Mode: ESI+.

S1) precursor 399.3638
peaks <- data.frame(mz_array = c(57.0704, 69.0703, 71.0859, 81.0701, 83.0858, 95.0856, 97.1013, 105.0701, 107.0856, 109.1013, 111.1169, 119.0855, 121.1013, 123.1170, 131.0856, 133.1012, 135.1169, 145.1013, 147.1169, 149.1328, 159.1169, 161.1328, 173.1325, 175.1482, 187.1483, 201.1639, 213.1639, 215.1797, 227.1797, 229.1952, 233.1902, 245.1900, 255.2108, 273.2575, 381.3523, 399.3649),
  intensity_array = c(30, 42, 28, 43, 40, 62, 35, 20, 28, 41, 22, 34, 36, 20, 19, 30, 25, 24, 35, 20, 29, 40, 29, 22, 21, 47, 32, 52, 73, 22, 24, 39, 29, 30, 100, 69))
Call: Level 3: related to the [M+H-H2O]+ ion of 7alpha-Hydroxycholesterol, CC(C)CCCC(C)C1CCC2C3C(O)C=C4CC(O)CCC4(C)C3CCC12C, with +CH2 (+14.0157 Da). 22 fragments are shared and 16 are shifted. Ion formula C28H47O+. Probably one more CH2 (methylated form or homolog); the site is not known. Treat the relationship as a lead only. RT = 360 s.
Assigned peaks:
399.3649: C28H47O+ precursor
381.3523: C28H45+ (loss of H2O)
255.2108: C19H27+
229.1952: C17H25+
227.1797: C17H23+
215.1797: C16H23+
213.1639: C16H21+
201.1639: C15H21+
187.1483: C14H19+
175.1482: C13H19+
173.1325: C13H17+
161.1328: C12H17+
159.1169: C12H15+
149.1328: C11H17+
147.1169: C11H15+
145.1013: C11H13+
131.0856: C10H11+
123.1170: C9H15+
119.0855: C9H11+
111.1169: C8H15+
109.1013: C8H13+
107.0856: C8H11+
105.0701: C8H9+
97.1013: C7H13+
95.0856: C7H11+
83.0858: C6H11+
81.0701: C6H9+
71.0859: C5H11+
69.0703: C5H9+
57.0704: C4H9+

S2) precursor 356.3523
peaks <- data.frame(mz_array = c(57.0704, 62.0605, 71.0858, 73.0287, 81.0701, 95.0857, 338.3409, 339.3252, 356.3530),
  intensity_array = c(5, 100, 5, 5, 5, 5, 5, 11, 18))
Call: Lipid: NAE 20:0 (C22H45NO2, [M+H]+). RT = 362 s.
Assigned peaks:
356.3530: C22H46NO2+ precursor
339.3252: C22H43O2+ (loss of NH3)
338.3409: C22H44NO+ (loss of H2O)
95.0857: C7H11+
81.0701: C6H9+
73.0287: C3H5O2+
71.0858: C5H11+
62.0605: C2H8NO+
57.0704: C4H9+

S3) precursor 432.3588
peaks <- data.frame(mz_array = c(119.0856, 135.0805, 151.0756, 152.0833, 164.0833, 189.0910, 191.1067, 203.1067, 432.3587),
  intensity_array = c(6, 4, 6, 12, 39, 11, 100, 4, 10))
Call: No annotation. RT = 364 s

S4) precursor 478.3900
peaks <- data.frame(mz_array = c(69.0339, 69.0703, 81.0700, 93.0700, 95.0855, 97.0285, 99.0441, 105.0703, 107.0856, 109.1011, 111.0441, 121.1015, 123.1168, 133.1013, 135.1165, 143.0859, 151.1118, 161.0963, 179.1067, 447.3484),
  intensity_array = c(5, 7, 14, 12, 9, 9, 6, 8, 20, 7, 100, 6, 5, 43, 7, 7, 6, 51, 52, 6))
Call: Likely formula C29H48O4 ([M+NH4]+, ion C29H52NO4+). RT = 365 s.
Assigned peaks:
447.3484: C28H47O4+ (loss of CH5N)
179.1067: C11H15O2+
161.0963: C11H13O+
151.1118: C10H15O+
143.0859: C11H11+
123.1168: C9H15+
111.0441: C6H7O2+
109.1011: C8H13+
107.0856: C8H11+
105.0703: C8H9+
99.0441: C5H7O2+
97.0285: C5H5O2+
95.0855: C7H11+
93.0700: C7H9+
81.0700: C6H9+
69.0703: C5H9+
69.0339: C4H5O+

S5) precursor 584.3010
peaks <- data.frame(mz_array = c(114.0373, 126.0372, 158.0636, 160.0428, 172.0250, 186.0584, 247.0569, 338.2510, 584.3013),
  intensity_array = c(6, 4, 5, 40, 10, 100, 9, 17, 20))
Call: Unassigned. RT = 368 s

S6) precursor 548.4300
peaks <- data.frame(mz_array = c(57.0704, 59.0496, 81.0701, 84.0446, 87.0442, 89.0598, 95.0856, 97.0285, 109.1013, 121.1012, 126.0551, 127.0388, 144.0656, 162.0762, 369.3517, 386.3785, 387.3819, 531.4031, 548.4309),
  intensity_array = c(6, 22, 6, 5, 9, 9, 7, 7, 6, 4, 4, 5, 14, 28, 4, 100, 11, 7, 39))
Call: Ion formula probably C33H58NO5+. RT = 369 s.
Assigned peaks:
548.4309: C33H58NO5+ precursor
531.4031: C33H55O5+ (loss of NH3)
386.3785: C27H48N+
369.3517: C27H45+
162.0762: C6H12NO4+
144.0656: C6H10NO3+
127.0388: C6H7O3+
126.0551: C6H8NO2+
109.1013: C8H13+
97.0285: C5H5O2+
95.0856: C7H11+
87.0442: C4H7O2+
84.0446: C4H6NO+
81.0701: C6H9+
59.0496: C3H7O+
57.0704: C4H9+

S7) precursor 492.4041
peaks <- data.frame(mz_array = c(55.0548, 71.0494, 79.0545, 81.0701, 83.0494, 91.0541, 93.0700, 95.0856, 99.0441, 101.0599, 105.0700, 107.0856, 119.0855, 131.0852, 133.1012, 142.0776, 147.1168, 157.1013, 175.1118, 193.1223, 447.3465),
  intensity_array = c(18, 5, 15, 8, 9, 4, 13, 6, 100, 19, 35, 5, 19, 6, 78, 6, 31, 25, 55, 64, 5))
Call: Likely formula C30H50O4 ([M+NH4]+, ion C30H54NO4+). RT = 371 s.
Assigned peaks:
447.3465: C28H47O4+ (loss of C2H7N)
193.1223: C12H17O2+
175.1118: C12H15O+
157.1013: C12H13+
147.1168: C11H15+
131.0852: C10H11+
119.0855: C9H11+
107.0856: C8H11+
105.0700: C8H9+
101.0599: C5H9O2+
99.0441: C5H7O2+
95.0856: C7H11+
93.0700: C7H9+
91.0541: C7H7+
83.0494: C5H7O+
81.0701: C6H9+
79.0545: C6H7+
71.0494: C4H7O+
55.0548: C4H7+

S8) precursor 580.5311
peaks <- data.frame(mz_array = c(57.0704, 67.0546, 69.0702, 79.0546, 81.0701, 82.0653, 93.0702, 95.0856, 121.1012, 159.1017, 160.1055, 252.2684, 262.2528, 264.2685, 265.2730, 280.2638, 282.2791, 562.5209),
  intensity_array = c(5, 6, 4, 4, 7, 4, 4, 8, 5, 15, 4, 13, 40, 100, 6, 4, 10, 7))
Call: Likely formula C36H69NO4 ([M+H]+, ion C36H70NO4+). RT = 375 s.
Assigned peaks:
562.5209: C36H68NO3+ (loss of H2O)
282.2791: C18H36NO+
280.2638: C18H34NO+
264.2685: C18H34N+
262.2528: C18H32N+
252.2684: C17H34N+
159.1017: C8H15O3+
95.0856: C7H11+
93.0702: C7H9+
82.0653: C5H8N+
81.0701: C6H9+
79.0546: C6H7+
69.0702: C5H9+
67.0546: C5H7+
57.0704: C4H9+

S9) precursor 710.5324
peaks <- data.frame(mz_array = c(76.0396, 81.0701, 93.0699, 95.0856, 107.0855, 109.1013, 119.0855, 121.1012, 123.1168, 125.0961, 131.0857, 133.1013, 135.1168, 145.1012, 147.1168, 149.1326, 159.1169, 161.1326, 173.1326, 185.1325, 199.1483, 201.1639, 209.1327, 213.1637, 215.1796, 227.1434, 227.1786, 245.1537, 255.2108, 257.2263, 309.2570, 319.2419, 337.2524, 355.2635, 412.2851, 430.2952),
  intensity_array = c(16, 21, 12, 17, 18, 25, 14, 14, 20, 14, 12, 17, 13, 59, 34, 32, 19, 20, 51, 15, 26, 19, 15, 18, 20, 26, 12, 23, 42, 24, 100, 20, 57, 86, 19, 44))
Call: Likely formula C44H71NO6 ([M+H]+, ion C44H72NO6+). Class: Steroids and steroid derivatives. RT = 383 s.
Possible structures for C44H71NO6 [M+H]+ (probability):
CCCCCC=CCC=CCCCCCCCC(=O)OC1CCC2(C)C(CCC3C2CC(=O)C2(C)C(C(C)CCC(=O)NCC(=O)O)CCC32)C1 (in silico) (0.20)
something else (0.80)
Assigned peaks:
430.2952: C26H40NO4+
412.2851: C26H38NO3+
355.2635: C24H35O2+
337.2524: C24H33O+
319.2419: C24H31+
309.2570: C23H33+
257.2263: C19H29+
255.2108: C19H27+
245.1537: C16H21O2+
227.1786: C17H23+
227.1434: C16H19O+
215.1796: C16H23+
213.1637: C16H21+
209.1327: C16H17+
201.1639: C15H21+
199.1483: C15H19+
185.1325: C14H17+
173.1326: C13H17+
161.1326: C12H17+
159.1169: C12H15+
149.1326: C11H17+
147.1168: C11H15+
145.1012: C11H13+
131.0857: C10H11+
125.0961: C8H13O+
123.1168: C9H15+
119.0855: C9H11+
109.1013: C8H13+
107.0855: C8H11+
95.0856: C7H11+
93.0699: C7H9+
81.0701: C6H9+
76.0396: C2H6NO2+

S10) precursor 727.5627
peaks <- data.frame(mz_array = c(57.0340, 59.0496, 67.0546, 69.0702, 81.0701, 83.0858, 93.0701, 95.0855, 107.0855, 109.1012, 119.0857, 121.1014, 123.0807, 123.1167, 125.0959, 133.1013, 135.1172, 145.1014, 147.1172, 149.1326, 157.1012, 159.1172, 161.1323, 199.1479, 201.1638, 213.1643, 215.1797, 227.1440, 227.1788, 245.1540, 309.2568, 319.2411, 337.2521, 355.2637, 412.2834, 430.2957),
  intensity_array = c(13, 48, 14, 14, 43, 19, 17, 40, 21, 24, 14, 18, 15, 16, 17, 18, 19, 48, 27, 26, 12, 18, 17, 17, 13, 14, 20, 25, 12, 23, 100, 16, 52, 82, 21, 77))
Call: Likely formula C44H71NO6 ([M+NH4]+, ion C44H75N2O6+). RT = 384 s.
Assigned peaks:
430.2957: C26H40NO4+
412.2834: C26H38NO3+
355.2637: C24H35O2+
337.2521: C24H33O+
319.2411: C24H31+
309.2568: C23H33+
245.1540: C16H21O2+
227.1788: C17H23+
227.1440: C16H19O+
215.1797: C16H23+
213.1643: C16H21+
201.1638: C15H21+
199.1479: C15H19+
161.1323: C12H17+
159.1172: C12H15+
157.1012: C12H13+
149.1326: C11H17+
147.1172: C11H15+
145.1014: C11H13+
125.0959: C8H13O+
123.1167: C9H15+
123.0807: C8H11O+
119.0857: C9H11+
109.1012: C8H13+
107.0855: C8H11+
95.0855: C7H11+
93.0701: C7H9+
83.0858: C6H11+
81.0701: C6H9+
69.0702: C5H9+
67.0546: C5H7+
59.0496: C3H7O+
57.0340: C3H5O+

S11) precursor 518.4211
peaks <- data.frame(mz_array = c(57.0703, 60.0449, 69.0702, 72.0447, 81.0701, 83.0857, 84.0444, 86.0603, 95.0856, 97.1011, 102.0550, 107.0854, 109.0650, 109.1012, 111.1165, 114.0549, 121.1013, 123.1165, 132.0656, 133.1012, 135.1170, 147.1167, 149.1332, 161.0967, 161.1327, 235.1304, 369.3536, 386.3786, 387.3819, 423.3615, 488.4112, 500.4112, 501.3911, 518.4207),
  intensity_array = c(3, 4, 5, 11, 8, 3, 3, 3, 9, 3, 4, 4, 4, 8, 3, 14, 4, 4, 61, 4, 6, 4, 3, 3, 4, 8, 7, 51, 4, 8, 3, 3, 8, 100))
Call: Likely formula C32H55NO4 ([M+H]+, ion C32H56NO4+). Class: Steroids and steroid derivatives. RT = 385 s.
Assigned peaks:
518.4207: C32H56NO4+ precursor
501.3911: C32H53O4+ (loss of NH3)
500.4112: C32H54NO3+ (loss of H2O)
488.4112: C31H54NO3+ (loss of CH2O)
423.3615: C30H47O+ (loss of C2H9NO3)
386.3786: C27H48N+
369.3536: C27H45+
161.1327: C12H17+
161.0967: C11H13O+
149.1332: C11H17+
147.1167: C11H15+
132.0656: C5H10NO3+
123.1165: C9H15+
114.0549: C5H8NO2+
111.1165: C8H15+
109.1012: C8H13+
109.0650: C7H9O+
107.0854: C8H11+
102.0550: C4H8NO2+
97.1011: C7H13+
95.0856: C7H11+
86.0603: C4H8NO+
84.0444: C4H6NO+
83.0857: C6H11+
81.0701: C6H9+
72.0447: C3H6NO+
69.0702: C5H9+
60.0449: C2H6NO+
57.0703: C4H9+

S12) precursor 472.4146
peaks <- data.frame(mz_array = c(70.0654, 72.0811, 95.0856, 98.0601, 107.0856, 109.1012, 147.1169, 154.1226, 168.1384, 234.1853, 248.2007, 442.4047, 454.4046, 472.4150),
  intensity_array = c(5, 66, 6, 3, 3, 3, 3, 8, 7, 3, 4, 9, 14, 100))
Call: Ion formula probably C31H54NO2+. RT = 387 s.
Assigned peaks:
472.4150: C31H54NO2+ precursor
454.4046: C31H52NO+ (loss of H2O)
442.4047: C30H52NO+ (loss of CH2O)
248.2007: C16H26NO+
234.1853: C15H24NO+
168.1384: C10H18NO+
154.1226: C9H16NO+
147.1169: C11H15+
109.1012: C8H13+
107.0856: C8H11+
98.0601: C5H8NO+
95.0856: C7H11+
72.0811: C4H10N+
70.0654: C4H8N+

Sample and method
Organism: Homo sapiens
Acquired on: Q Exactive
Run details: material: feces; extract: ethanol-water (9:1); method: C18 positive ESI, Q Exactive; clinical group: healthy
Title: Amerindians UrbanizationGradient
